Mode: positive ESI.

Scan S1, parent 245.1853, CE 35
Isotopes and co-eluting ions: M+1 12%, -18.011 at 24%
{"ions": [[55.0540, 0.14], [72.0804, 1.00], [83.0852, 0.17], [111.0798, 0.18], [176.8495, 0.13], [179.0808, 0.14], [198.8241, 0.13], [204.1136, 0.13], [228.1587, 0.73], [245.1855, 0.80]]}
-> C12H25N2O3+; most likely C12H24N2O3 as [M+H]+. No structure assigned. Confidence 0.94. Eluted at 7.2 min.
Peaks:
245.1855 C12H25N2O3+ (precursor)
228.1587 C12H22NO3+ loss of NH3
111.0798 C7H11O+ loss of C5H14N2O2
83.0852 C6H11+ loss of C6H14N2O3
72.0804 C4H10N+ loss of C8H15NO3
55.0540 C4H7+ loss of C8H18N2O3
Possible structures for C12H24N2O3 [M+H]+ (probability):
2-(7-aminoheptanoylamino)-3-methylbutanoic acid, CC(C)C(NC(=O)CCCCCCN)C(=O)O, p=0.17
NCCCCNC(=O)CCCCCCC(=O)O (in silico), p=0.15
none of these, p=0.68

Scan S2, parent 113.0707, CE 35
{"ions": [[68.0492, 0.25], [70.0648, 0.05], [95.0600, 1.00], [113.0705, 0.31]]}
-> C5H9N2O+; most likely C5H8N2O as [M+H]+. No structure assigned. Confidence 0.96. Eluted at 7.2 min.
Peaks:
113.0705 C5H9N2O+ (precursor)
95.0600 C5H7N2+ loss of H2O
70.0648 C4H8N+ loss of HNCO
68.0492 C4H6N+ loss of CH3NO
Possible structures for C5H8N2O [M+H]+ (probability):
OCCc1c[nH]cn1, p=0.25
none of these, p=0.75

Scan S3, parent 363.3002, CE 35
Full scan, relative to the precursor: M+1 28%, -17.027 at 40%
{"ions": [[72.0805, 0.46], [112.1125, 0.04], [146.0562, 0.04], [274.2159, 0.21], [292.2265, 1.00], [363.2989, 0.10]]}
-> The ion is C22H39N2O2+. Confidence 0.96. Eluted at 7.3 min.
Peaks:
363.2989 C22H39N2O2+ (precursor)
292.2265 C18H30NO2+ loss of C4H9N
274.2159 C18H28NO+ loss of C4H11NO
112.1125 C7H14N+
72.0805 C4H10N+

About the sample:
Species: Homo sapiens
Instrument: Obitrap ID-X Tribrid
Sample metadata: method: HILIC, positive ESI, metabolomics; material: tibial bone; time: 872 days post-mortem; clinical group: deceased body donor; decomposition stage: Skeletonised
Dataset: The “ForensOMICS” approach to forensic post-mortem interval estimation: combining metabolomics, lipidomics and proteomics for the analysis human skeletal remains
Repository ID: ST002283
